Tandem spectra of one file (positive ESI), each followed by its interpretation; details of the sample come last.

{"id": "S1", "z": "1+", "precursor_mz": 223.1438, "peakList": [[77.0414, 0.042], [84.9583, 0.033], [91.0546, 0.054, "C7H7+"], [95.0850, 0.035], [107.0491, 1.000, "C7H7O+"], [108.0500, 0.058], [111.0567, 0.042], [117.0637, 0.035], [120.0426, 0.034], [120.0791, 0.086], [129.0684, 0.034], [132.0445, 0.037], [136.0737, 0.140], [163.0923, 0.038], [168.1382, 0.037], [169.0945, 0.045], [175.1226, 0.061, "C11H15N2+"], [179.0856, 0.044], [205.1357, 0.034], [206.1183, 0.134, "C12H16NO2+"], [207.0549, 0.042], [207.1165, 0.060]]}
Annotation: The ion is C12H19N2O2+. Retention time: 1.3 min.

{"id": "S2", "z": "1+", "precursor_mz": 305.1358, "peakList": [[120.0693, 0.248, "C7H8N2+•"], [123.0553, 0.303, "C6H7N2O+"], [130.0502, 0.234], [133.0765, 0.359, "C8H9N2+"], [135.0553, 0.327, "C7H7N2O+"], [135.0925, 0.224, "C8H11N2+"], [137.0688, 0.553], [149.0719, 0.596, "C8H9N2O+"], [159.0936, 0.228], [161.0704, 0.476, "C9H9N2O+"], [163.0868, 0.679, "C9H11N2O+"], [173.0719, 0.390, "C10H9N2O+"], [191.0815, 1.000, "C10H11N2O2+"], [197.0908, 0.294], [209.0919, 0.533, "C10H13N2O3+"], [221.0930, 0.247], [227.1030, 0.795, "C10H15N2O4+"], [233.0915, 0.350, "C12H13N2O3+"], [251.0996, 0.248], [269.1111, 0.382], [287.1267, 0.292], [305.1343, 0.274, "precursor"]]}
Annotation: C12H20N2O7, [M+H]+: Deoxyfructosazine or an isomer (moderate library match). OCC(O)C(O)Cc1cnc(C(O)C(O)C(O)CO)cn1. Retention time: 0.4 min.

{"id": "S3", "z": "1+", "precursor_mz": 195.1126, "peakList": [[81.0573, 0.112], [93.0576, 0.505, "C6H7N+•"], [94.0655, 0.518, "C6H8N+"], [95.0745, 0.160], [107.0616, 0.267, "C6H7N2+"], [108.0683, 0.567, "C6H8N2+•"], [109.0761, 0.676, "C6H9N2+"], [121.0758, 0.514, "C7H9N2+"], [122.0826, 0.310, "C7H10N2+•"], [125.0463, 0.366, "C6H7NO2+•"], [132.0831, 0.123], [133.0755, 0.198, "C8H9N2+"], [135.0915, 0.230, "C8H11N2+"], [146.0582, 0.104], [147.0926, 0.225, "C9H11N2+"], [149.1078, 0.195, "C9H13N2+"], [159.0905, 0.307, "C10H11N2+"], [175.1227, 0.156], [177.1019, 1.000, "C10H13N2O+"], [178.1050, 0.180], [193.1321, 0.207], [195.1129, 0.820, "precursor"]]}
Annotation: The ion is C10H15N2O2+. Class: Carboxylic acids and derivatives. Retention time: 3.4 min.

{"id": "S4", "z": "1+", "precursor_mz": 213.1235, "peakList": [[80.0497, 0.150, "C5H6N+"], [94.0676, 0.189], [95.0621, 0.190], [108.0667, 0.217, "C3H10NO3+"], [109.0765, 0.327, "C6H9N2+"], [118.0698, 0.144], [121.0764, 0.417, "C7H9N2+"], [122.0836, 0.527, "C7H10N2+•"], [123.0912, 1.000, "C7H11N2+"], [124.0975, 0.195], [134.0817, 0.202, "C5H12NO3+"], [135.0908, 0.937, "C8H11N2+"], [146.0798, 0.207], [147.0912, 0.594, "C9H11N2+"], [149.1078, 0.625, "C9H13N2+"], [151.0848, 0.165], [153.0980, 0.179], [159.0906, 0.311, "C10H11N2+"], [161.0699, 0.149, "C9H9N2O+"], [177.1040, 0.304], [195.1129, 0.195, "C10H15N2O2+"], [213.1203, 0.190]]}
Annotation: Ion C10H17N2O3+, likely [M+H]+ of C10H16N2O3; structure open. Class: Diazines. Retention time: 3.5 min.
Possible structures for C10H16N2O3 [M+H]+ (probability): 4-(5,6-dimethylpyrazin-2-yl)butane-1,2,3-triol, Cc1ncc(CC(O)C(O)CO)nc1C, p=0.13; Cc1cnc(C)c(CC(O)C(O)CO)n1 (in silico), p=0.06; Cc1cnc(CC(O)C(O)CO)c(C)n1 (in silico), p=0.03; other, p=0.78

{"id": "S5", "z": "1+", "precursor_mz": 322.1398, "peakList": [[146.0711, 0.293, "C8H8N3+"], [160.0865, 0.149, "C9H10N3+"], [172.0863, 0.101, "C10H10N3+"], [188.1177, 0.097, "C11H14N3+"], [200.0811, 0.112, "C11H10N3O+"], [202.0964, 0.178, "C11H12N3O+"], [205.0963, 0.117, "C11H13N2O2+"], [214.0978, 0.147, "C12H12N3O+"], [215.1053, 0.301], [216.1129, 0.665, "C12H14N3O+"], [217.1144, 0.100], [228.1089, 0.127, "C10H16N2O4+•"], [232.1073, 0.682, "C12H14N3O2+"], [233.1087, 0.117], [240.1120, 0.104, "C14H14N3O+"], [244.1077, 1.000, "C13H14N3O2+"], [245.1111, 0.186], [258.1235, 0.247, "C14H16N3O2+"], [262.1183, 0.880, "C13H16N3O3+"], [274.1187, 0.101, "C14H16N3O3+"], [286.1172, 0.263, "C15H16N3O3+"], [304.1293, 0.160, "C15H18N3O4+"]]}
Annotation: Ion C15H20N3O5+, likely [M+H]+ of C15H19N3O5; structure open. Retention time: 3.7 min.

{"id": "S6", "z": "1+", "precursor_mz": 280.1406, "peakList": [[84.0828, 0.062], [112.0389, 0.064, "C5H6NO2+"], [114.0925, 0.147, "C6H12NO+"], [118.0871, 0.101, "C5H12NO2+"], [126.0930, 0.093], [127.0389, 0.077, "C6H7O3+"], [130.0877, 0.070], [133.0336, 0.074], [143.0582, 0.083], [150.0597, 0.084], [150.0897, 0.083], [156.1015, 0.076, "C8H14NO2+"], [161.0686, 0.109], [180.1022, 0.106, "C10H14NO2+"], [196.0983, 0.083, "C10H14NO3+"], [198.1140, 0.347, "C10H16NO3+"], [199.1151, 0.064], [216.1247, 1.000, "C10H18NO4+"], [217.1278, 0.136], [244.1189, 0.377, "C11H18NO5+"], [245.1202, 0.065], [262.1309, 0.195]]}
Annotation: Ion C11H22NO7+, likely [M+H]+ of C11H21NO7; structure open. Class: Carboxylic acids and derivatives. Retention time: 0.4 min.
Possible structures for C11H21NO7 [M+H]+ (probability): CC(C)C(NCC(=O)C(O)C(O)C(O)CO)C(=O)O, p=0.22; N-(1-Deoxy-1-fructosyl)valine, CC(C)C(NCC1(O)OC(CO)C(O)C1O)C(=O)O, p=0.20; N-(1-deoxy-fructopyranos-1-yl)-valine betaine, CC(C)C(NCC1(O)OCC(O)C(O)C1O)C(=O)O, p=0.19; CC(C)C(NC(C=O)C(O)C(O)C(O)CO)C(=O)O, p=0.08; other, p=0.31

{"id": "S7", "z": "1+", "precursor_mz": 251.1385, "peakList": [[95.0618, 0.109], [98.1002, 0.156], [110.0758, 0.105], [133.0734, 0.129], [144.0686, 0.220, "C9H8N2+•"], [145.0744, 0.446], [157.0753, 0.124, "C10H9N2+"], [173.1078, 0.207, "C11H13N2+"], [174.0798, 0.102, "C10H10N2O+•"], [175.0855, 0.116, "C10H11N2O+"], [191.1191, 0.328, "C11H15N2O+"], [199.0859, 0.110, "C12H11N2O+"], [202.1120, 0.103], [203.1185, 0.184, "C12H15N2O+"], [205.0974, 0.310, "C11H13N2O2+"], [215.1194, 0.109, "C13H15N2O+"], [217.0964, 0.152, "C12H13N2O2+"], [220.1205, 0.243, "C12H16N2O2+•"], [221.1270, 0.277, "C12H17N2O2+"], [233.1263, 0.226], [235.1070, 0.242, "C12H15N2O3+"], [251.1390, 1.000, "precursor"]]}
Annotation: Ion C13H19N2O3+, likely [M+H]+ of C13H18N2O3; structure open. Retention time: 1.0 min.

{"id": "S8", "z": "1+", "precursor_mz": 367.1500, "peakList": [[118.0650, 0.151, "C8H8N+"], [130.0649, 0.315, "C9H8N+ indolylmethyl (quinolinium)"], [132.0801, 0.153, "C9H10N+"], [144.0805, 0.374, "C10H10N+"], [146.0601, 0.774, "C9H8NO+"], [156.0813, 0.373, "C11H10N+"], [168.0806, 0.141, "C12H10N+"], [170.0601, 0.167, "C11H8NO+"], [172.0597, 0.096, "C7H10NO4+"], [183.0909, 0.134, "C12H11N2+"], [188.0701, 1.000, "C11H10NO2+"], [189.0736, 0.105], [202.0856, 0.091, "C12H12NO2+"], [212.0668, 0.090], [218.0667, 0.131, "C8H12NO6+"], [229.0962, 0.350, "C13H13N2O2+"], [230.0821, 0.111, "C13H12NO3+"], [258.1127, 0.185, "C15H16NO3+"], [276.1243, 0.160, "C15H18NO4+"], [303.1330, 0.120, "C16H19N2O4+"], [332.1122, 0.275, "C17H18NO6+"], [349.1371, 0.109]]}
Annotation: 1-beta-D-Glucopyranosyl-L-tryptophan, C17H22N2O7, [M+H]+, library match (level 2). SMILES NC(Cc1cn(C2OC(CO)C(O)C(O)C2O)c2ccccc12)C(=O)O. Class: Nucleoside and nucleotide analogues. Retention time: 3.5 min.

{"id": "S9", "z": "1+", "precursor_mz": 209.1283, "peakList": [[91.0540, 0.255, "C7H7+"], [94.0656, 0.396, "C6H8N+"], [104.0509, 0.133], [109.0756, 0.145, "C6H9N2+"], [118.0648, 0.318, "C8H8N+"], [120.0443, 0.490, "C7H6NO+"], [121.0773, 0.252], [122.0840, 0.461, "C7H10N2+•"], [123.0872, 0.141], [132.0451, 0.179, "C8H6NO+"], [135.0893, 0.399], [136.0783, 0.128], [136.0990, 0.471, "C8H12N2+•"], [137.1064, 1.000, "C8H13N2+"], [146.0606, 0.869, "C9H8NO+"], [147.0630, 0.226], [149.1075, 0.479, "C9H13N2+"], [150.1143, 0.264, "C9H14N2+•"], [165.0618, 0.139], [174.0540, 0.357], [179.1184, 0.163, "C10H15N2O+"], [209.1288, 0.463, "precursor"]]}
Annotation: The ion is C11H17N2O2+. Retention time: 1.2 min.

{"id": "S10", "z": "1+", "precursor_mz": 243.1341, "peakList": [[93.0582, 0.099], [96.0688, 0.129], [123.0925, 0.102, "C7H11N2+"], [124.0966, 0.094], [127.0400, 0.090, "C6H7O3+"], [131.0584, 0.122], [133.0760, 0.254, "C8H9N2+"], [135.0922, 0.094, "C8H11N2+"], [136.1000, 0.133, "C8H12N2+•"], [137.0704, 0.703, "C7H9N2O+"], [137.1043, 0.172], [145.0766, 0.112, "C9H9N2+"], [149.1082, 0.261, "C9H13N2+"], [150.0773, 0.090, "C5H12NO4+"], [152.0949, 1.000, "C8H12N2O+•"], [153.1013, 0.234, "C8H13N2O+"], [161.1036, 0.098], [163.0833, 0.120], [165.1019, 0.286, "C9H13N2O+"], [207.1125, 0.170, "C11H15N2O2+"], [227.1174, 0.151], [243.1316, 0.338, "precursor"]]}
Annotation: Ion C11H19N2O4+, likely [M+H]+ of C11H18N2O4; structure open. Retention time: 3.7 min.

{"id": "S11", "z": "1+", "precursor_mz": 273.1435, "peakList": [[108.0687, 0.393, "C6H8N2+•"], [121.0727, 0.393], [122.0858, 0.337], [123.0903, 0.272], [132.0681, 0.311, "C8H8N2+•"], [133.0761, 0.413, "C8H9N2+"], [134.0841, 0.762, "C8H10N2+•"], [135.0906, 0.408, "C8H11N2+"], [145.0753, 0.551, "C9H9N2+"], [147.0909, 1.000, "C9H11N2+"], [162.0784, 0.296, "C9H10N2O+•"], [163.0855, 0.350, "C9H11N2O+"], [173.1047, 0.391], [175.0868, 0.485, "C10H11N2O+"], [176.0961, 0.303], [177.1025, 0.369, "C10H13N2O+"], [189.1015, 0.262, "C11H13N2O+"], [191.1149, 0.707], [219.1115, 0.636, "C12H15N2O2+"], [237.1215, 0.330], [255.1330, 0.708, "C12H19N2O4+"], [273.1402, 0.333]]}
Annotation: Ion C12H21N2O5+, likely [M+H]+ of C12H20N2O5; structure open. Class: Diazines. Retention time: 2.2 min.
Possible structures for C12H20N2O5 [M+H]+ (probability): 4-[5-(3,4-dihydroxybutyl)pyrazin-2-yl]butane-1,2,3-triol, OCC(O)CCc1cnc(CC(O)C(O)CO)cn1, p=0.18; other, p=0.82

{"id": "S12", "z": "1+", "precursor_mz": 182.0823, "peakList": [[91.0553, 1.000, "C7H7+ benzyl/tropylium"], [92.0584, 0.061], [95.0500, 0.419, "C6H7O+ from *c1ccc(O)cc1"], [96.0533, 0.039], [103.0544, 0.045], [107.0494, 0.265, "C7H7O+ hydroxybenzyl"], [109.0650, 0.080, "C7H9O+ from *Cc1ccc(O)cc1"], [117.0586, 0.050], [118.0656, 0.096], [119.0492, 0.583, "C8H7O+"], [120.0533, 0.116], [123.0440, 0.429, "C7H7O2+"], [136.0756, 0.527, "C8H10NO+ tyrosine immonium"], [137.0774, 0.044], [147.0433, 0.052, "C9H7O2+"]]}
Annotation: Level 2: Tyrosine | C9H11NO3 | [M+H]+ | NC(Cc1ccc(O)cc1)C(=O)O. Belongs to Carboxylic acids and derivatives. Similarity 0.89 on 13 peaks. Retention time: 0.5 min.

{"id": "S13", "z": "1+", "precursor_mz": 409.1868, "peakList": [[144.0814, 0.062, "C10H10N+"], [146.0601, 0.271, "C9H8NO+"], [159.0917, 0.056, "C10H11N2+"], [188.0708, 1.000, "C11H10NO2+"], [189.0738, 0.139], [205.0967, 0.167, "C11H13N2O2+"]]}
Annotation: The ion is C22H25N4O4+. Class: Indoles and derivatives. Retention time: 3.3 min.
Possible structures for C11H12N2O2 [2M+H]+ (probability): Tryptophan, NC(Cc1c[nH]c2ccccc12)C(=O)O, p=0.30; other, p=0.70

{"id": "S14", "z": "1+", "precursor_mz": 179.1177, "peakList": [[79.0550, 0.058, "C6H7+"], [83.0607, 0.057, "C4H7N2+"], [91.0576, 0.063], [96.0723, 0.121], [97.0651, 0.116, "C6H9O+"], [107.0490, 0.059, "C7H7O+"], [109.0418, 0.102], [109.0744, 0.080], [119.0729, 0.067, "C8H9N+•"], [120.0677, 0.198, "C7H8N2+•"], [125.0743, 0.066], [132.0714, 0.060], [133.0765, 0.542, "C8H9N2+"], [133.1297, 0.063], [134.0759, 0.081], [134.0957, 0.058, "C9H12N+"], [145.0824, 0.091], [146.0835, 0.246, "C9H10N2+•"], [151.0862, 0.072, "C8H11N2O+"], [159.0917, 0.253], [161.1069, 0.621, "C10H13N2+"], [179.1172, 1.000, "precursor"]]}
Annotation: The ion is C10H15N2O+. Retention time: 1.3 min.

{"id": "S15", "z": "1+", "precursor_mz": 289.1393, "peakList": [[121.0762, 0.302, "C7H9N2+"], [133.0754, 0.479, "C8H9N2+"], [134.0835, 0.267, "C8H10N2+•"], [135.0913, 0.197, "C8H11N2+"], [145.0754, 0.436, "C9H9N2+"], [147.0913, 0.621, "C9H11N2+"], [161.0713, 0.192, "C9H9N2O+"], [161.1062, 0.330, "C10H13N2+"], [163.0869, 0.654, "C9H11N2O+"], [175.0861, 1.000, "C10H11N2O+"], [181.0968, 0.253, "C9H13N2O2+"], [187.0876, 0.249, "C11H11N2O+"], [189.1023, 0.823, "C11H13N2O+"], [191.0808, 0.289, "C10H11N2O2+"], [193.0990, 0.377], [205.0964, 0.255, "C11H13N2O2+"], [211.1082, 0.297, "C10H15N2O3+"], [217.0961, 0.944, "C12H13N2O2+"], [235.1070, 0.352, "C12H15N2O3+"], [253.1195, 0.303, "C12H17N2O4+"], [271.1285, 0.559, "C12H19N2O5+"], [289.1397, 0.625, "precursor"]]}
Annotation: Ion C12H21N2O6+, likely [M+H]+ of C12H20N2O6; structure open. Class: Diazines. Retention time: 0.6 min.
Possible structures for C12H20N2O6 [M+H]+ (probability): 4-[6-(2,3,4-trihydroxybutyl)pyrazin-2-yl]butane-1,2,3-triol, OCC(O)C(O)Cc1cncc(CC(O)C(O)CO)n1, p=0.09; 4-[5-(2,3,4-trihydroxybutyl)pyrazin-2-yl]butane-1,2,3-triol, OCC(O)C(O)Cc1cnc(CC(O)C(O)CO)cn1 (in silico), p=0.06; other, p=0.85

{"id": "S16", "z": "1+", "precursor_mz": 136.0758, "peakList": [[77.0391, 0.114, "C6H5+"], [78.0645, 0.081], [79.0550, 0.057, "C6H7+"], [90.0428, 0.059], [91.0543, 0.799, "C7H7+"], [92.0100, 0.058], [92.0585, 0.085], [93.0561, 0.062], [93.0686, 0.101], [93.0889, 0.077], [94.0432, 0.073], [95.0495, 0.085, "C6H7O+"], [102.0425, 0.101], [103.0547, 0.350], [104.0548, 0.073], [107.0493, 1.000, "C7H7O+"], [109.0623, 0.069], [118.0585, 0.061], [119.0489, 0.194, "C8H7O+"], [119.0679, 0.067], [121.0663, 0.161], [134.0577, 0.096]]}
Annotation: The ion is C8H10NO+. Retention time: 0.6 min.

{"id": "S17", "z": "1+", "precursor_mz": 199.1076, "peakList": [[94.0627, 0.144], [95.0621, 0.109], [96.0647, 0.107], [106.0634, 0.098], [107.0593, 0.193, "C6H7N2+"], [108.0685, 0.595, "C6H8N2+•"], [109.0767, 0.677, "C6H9N2+"], [110.0833, 0.137], [111.0734, 0.101], [118.0666, 0.163], [120.0688, 0.124, "C7H8N2+•"], [121.0753, 0.636, "C7H9N2+"], [122.0823, 0.113, "C4H12NO3+"], [132.0682, 0.123, "C8H8N2+•"], [133.0761, 0.652, "C8H9N2+"], [135.0912, 1.000, "C8H11N2+"], [137.0682, 0.154], [137.1047, 0.111], [145.0744, 0.163], [148.0653, 0.108], [151.1205, 0.167], [163.0856, 0.383, "C9H11N2O+"]]}
Annotation: Ion C9H15N2O3+, likely [M+H]+ of C9H14N2O3; structure open. Retention time: 2.0 min.
Possible structures for C9H14N2O3 [M+H]+ (probability): 2-Methyl-3-(2',3',4'-trihydroxybutyl)pyrazine, Cc1nccnc1CC(O)C(O)CO, p=0.36; 4-(6-methylpyrazin-2-yl)butane-1,2,3-triol, Cc1cncc(CC(O)C(O)CO)n1, p=0.17; other, p=0.47

{"id": "S18", "z": "1+", "precursor_mz": 269.1495, "peakList": [[121.0668, 0.037], [136.0735, 0.029], [137.0709, 0.033, "C7H9N2O+"], [145.0760, 0.043, "C9H9N2+"], [149.0701, 0.028, "C8H9N2O+"], [159.0925, 0.055, "C10H11N2+"], [173.1069, 0.086, "C11H13N2+"], [175.0855, 0.034, "C10H11N2O+"], [178.1081, 0.054, "C7H16NO4+"], [187.0863, 0.030, "C11H11N2O+"], [187.1236, 0.027, "C12H15N2+"], [191.1176, 0.041, "C11H15N2O+"], [203.1199, 0.029], [205.0969, 0.046, "C11H13N2O2+"], [207.1113, 0.039, "C11H15N2O2+"], [215.1165, 0.030, "C13H15N2O+"], [223.1080, 0.145, "C11H15N2O3+"], [233.1268, 0.057, "C13H17N2O2+"], [237.1239, 0.040, "C12H17N2O3+"], [251.1380, 0.084, "C13H19N2O3+"], [267.1342, 0.037], [269.1496, 1.000, "precursor"]]}
Annotation: Ion C13H21N2O4+, likely [M+H]+ of C13H20N2O4; structure open. Retention time: 0.6 min.

{"id": "S19", "z": "1+", "precursor_mz": 237.1229, "peakList": [[91.0535, 0.099, "C7H7+"], [94.0634, 0.095], [107.0510, 0.117], [136.0757, 0.118, "C8H10NO+"], [145.0764, 0.713, "C9H9N2+"], [146.0837, 0.469, "C9H10N2+•"], [147.0903, 0.323], [148.0919, 0.089], [149.0828, 0.088], [159.0914, 1.000, "C10H11N2+"], [160.0950, 0.106], [163.0884, 0.090], [169.0770, 0.101, "C11H9N2+"], [170.0856, 0.147], [171.0901, 0.177], [173.1068, 0.367, "C11H13N2+"], [175.0892, 0.111], [190.1044, 0.103], [201.0996, 0.476], [219.1124, 0.429, "C12H15N2O2+"], [235.1068, 0.097], [237.1236, 0.391, "precursor"]]}
Annotation: The ion is C12H17N2O3+. Retention time: 2.2 min.

{"id": "S20", "z": "1+", "precursor_mz": 205.0972, "peakList": [[91.0547, 0.104, "C7H7+"], [115.0543, 0.243, "C9H7+"], [116.0591, 0.040], [117.0581, 0.174, "C8H7N+•"], [118.0655, 1.000, "C8H8N+ from *c1c[nH]c2ccccc12"], [119.0685, 0.096], [130.0647, 0.192, "C9H8N+ indolylmethyl (quinolinium)"], [132.0806, 0.244, "C9H10N+ from *Cc1c[nH]c2ccccc12"], [142.0650, 0.266, "C10H8N+"], [143.0726, 0.515, "C10H9N+•"], [144.0803, 0.336, "C10H10N+"], [145.0831, 0.044], [146.0599, 0.606, "C9H8NO+"], [147.0628, 0.075], [159.0917, 0.119, "C10H11N2+ tryptophan immonium"], [170.0598, 0.163, "C11H8NO+"], [188.0705, 0.077, "C11H10NO2+"]]}
Annotation: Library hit: Tryptophan; C11H12N2O2; [M+H]+; NC(Cc1c[nH]c2ccccc12)C(=O)O. Stereochemistry is not determined. Belongs to Indoles and derivatives. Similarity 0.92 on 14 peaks. Retention time: 3.2 min.

{"id": "S21", "z": "1+", "precursor_mz": 159.0914, "peakList": [[92.0502, 0.092, "C6H6N+"], [96.0590, 0.082], [97.9724, 0.165], [103.0600, 0.119], [105.0712, 0.094, "C8H9+"], [106.0623, 0.142], [115.0551, 0.536, "C9H7+"], [116.0527, 0.130], [117.0574, 0.979, "C8H7N+•"], [117.0920, 0.096], [118.0631, 0.176], [119.0687, 0.111], [122.0817, 0.132], [130.0648, 1.000, "C9H8N+"], [131.0712, 0.086], [132.0821, 0.412], [133.0805, 0.115], [140.0500, 0.098], [141.0609, 0.134], [142.0646, 0.270, "C10H8N+"], [143.0753, 0.165], [157.0883, 0.161]]}
Annotation: Ion C10H11N2+, likely [M+H]+ of C10H10N2; structure open. Class: Indoles and derivatives. Retention time: 3.3 min.
Possible structures for C10H10N2 [M+H]+ (probability): 1,2,3,4-tetrahydropyrrolo[2,3-b]indole, c1ccc2c3c([nH]c2c1)NCC3, p=0.39; 3-(aziridin-2-yl)-1H-indole, c1ccc2c(C3CN3)c[nH]c2c1, p=0.10; 2-(1H-indol-3-yl)ethanimine, N=CCc1c[nH]c2ccccc12, p=0.06; other, p=0.45

{"id": "S22", "z": "1+", "precursor_mz": 270.1804, "peakList": [[121.0751, 0.466, "C7H9N2+"], [122.0863, 0.332], [133.0762, 1.000, "C8H9N2+"], [134.0810, 0.257], [135.0915, 0.247, "C8H11N2+"], [145.0763, 0.363, "C9H9N2+"], [147.0923, 0.479, "C9H11N2+"], [159.0913, 0.319, "C10H11N2+"], [161.1074, 0.301, "C10H13N2+"], [163.0872, 0.380], [163.1227, 0.468, "C10H15N2+"], [164.0700, 0.252], [175.0856, 0.402, "C10H11N2O+"], [175.1219, 0.399, "C11H15N2+"], [189.1387, 0.380, "C12H17N2+"], [193.0978, 0.421, "C10H13N2O2+"], [194.1034, 0.241], [199.0885, 0.241], [207.1114, 0.252, "C11H15N2O2+"], [217.1327, 0.781, "C13H17N2O+"], [235.1407, 0.277], [253.1540, 0.807, "C13H21N2O3+"]]}
Annotation: Best ion formula, uncertain: C13H24N3O3+. Retention time: 2.5 min.

{"id": "S23", "z": "1+", "precursor_mz": 215.1025, "peakList": [[93.0428, 0.195], [95.0235, 0.308, "C4H3N2O+"], [95.0588, 0.193], [106.0639, 0.200], [108.0464, 0.293], [108.0694, 0.624, "C6H8N2+•"], [109.0748, 0.420], [121.0756, 0.495, "C7H9N2+"], [122.0656, 0.193], [122.0875, 0.265], [123.0561, 0.365, "C6H7N2O+"], [123.0909, 0.374, "C7H11N2+"], [124.0627, 1.000, "C6H8N2O+•"], [124.0991, 0.208], [125.0698, 0.705, "C6H9N2O+"], [133.0762, 0.287, "C8H9N2+"], [135.0589, 0.299], [137.0705, 0.605, "C7H9N2O+"], [137.1048, 0.359], [151.0901, 0.257], [161.0688, 0.289], [179.0797, 0.193]]}
Annotation: Ion C9H15N2O4+, likely [M+H]+ of C9H14N2O4; structure open. Class: Diazines. Retention time: 0.7 min.
Possible structures for C9H14N2O4 [M+H]+ (probability): 1-(6-methylpyrazin-2-yl)butane-1,2,3,4-tetrol, Cc1cncc(C(O)C(O)C(O)CO)n1, p=0.20; 1-(5-methylpyrazin-2-yl)butane-1,2,3,4-tetrol, Cc1cnc(C(O)C(O)C(O)CO)cn1, p=0.11; other, p=0.69

{"id": "S24", "z": "1+", "precursor_mz": 355.1024, "peakList": [[117.0336, 0.084, "C8H5O+"], [135.0445, 0.173, "C8H7O2+"], [145.0282, 0.227, "C9H5O2+"], [163.0393, 1.000, "C9H7O3+"], [164.0418, 0.070]]}
Annotation: [M+H]+ of Chlorogenic Acid (C16H18O9); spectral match. O=C(C=Cc1ccc(O)c(O)c1)OC1CC(O)(C(=O)O)CC(O)C1O Could also be Cryptochlorogenic acid (O=C(C=Cc1ccc(O)c(O)c1)OC1C(O)CC(O)(C(=O)O)CC1O). Retention time: 3.8 min.

{"id": "S25", "z": "1+", "precursor_mz": 375.1760, "peakList": [[95.0629, 0.350], [121.0633, 0.284], [161.1077, 0.608, "C10H13N2+"], [189.1040, 0.355], [203.1176, 0.345, "C12H15N2O+"], [215.1172, 0.699, "C13H15N2O+"], [219.1118, 0.298], [231.1137, 0.427, "C13H15N2O2+"], [233.1293, 0.555, "C13H17N2O2+"], [243.1154, 0.762], [245.1237, 0.392], [249.1224, 0.312, "C13H17N2O3+"], [257.1302, 0.415, "C15H17N2O2+"], [261.1216, 0.562], [267.1314, 0.504], [275.1402, 0.827, "C15H19N2O3+"], [297.1518, 0.501], [303.1338, 0.355, "C16H19N2O4+"], [321.1476, 0.361], [339.1535, 0.690, "C16H23N2O6+"], [357.1654, 0.820, "C16H25N2O7+"], [375.1794, 1.000]]}
Annotation: Ion C16H27N2O8+, likely [M+H]+ of C16H26N2O8; structure open. Retention time: 3.6 min.

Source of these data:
Source: Solanum tuberosum
Mass spectrometer: maXis Impact
Method: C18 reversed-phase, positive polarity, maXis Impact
Strain: Russet Burbank
Flesh color: White
Treatment: Fries
Material: potato tuber
Dataset: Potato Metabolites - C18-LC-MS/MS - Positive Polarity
Keywords: Potato metabolites
Repository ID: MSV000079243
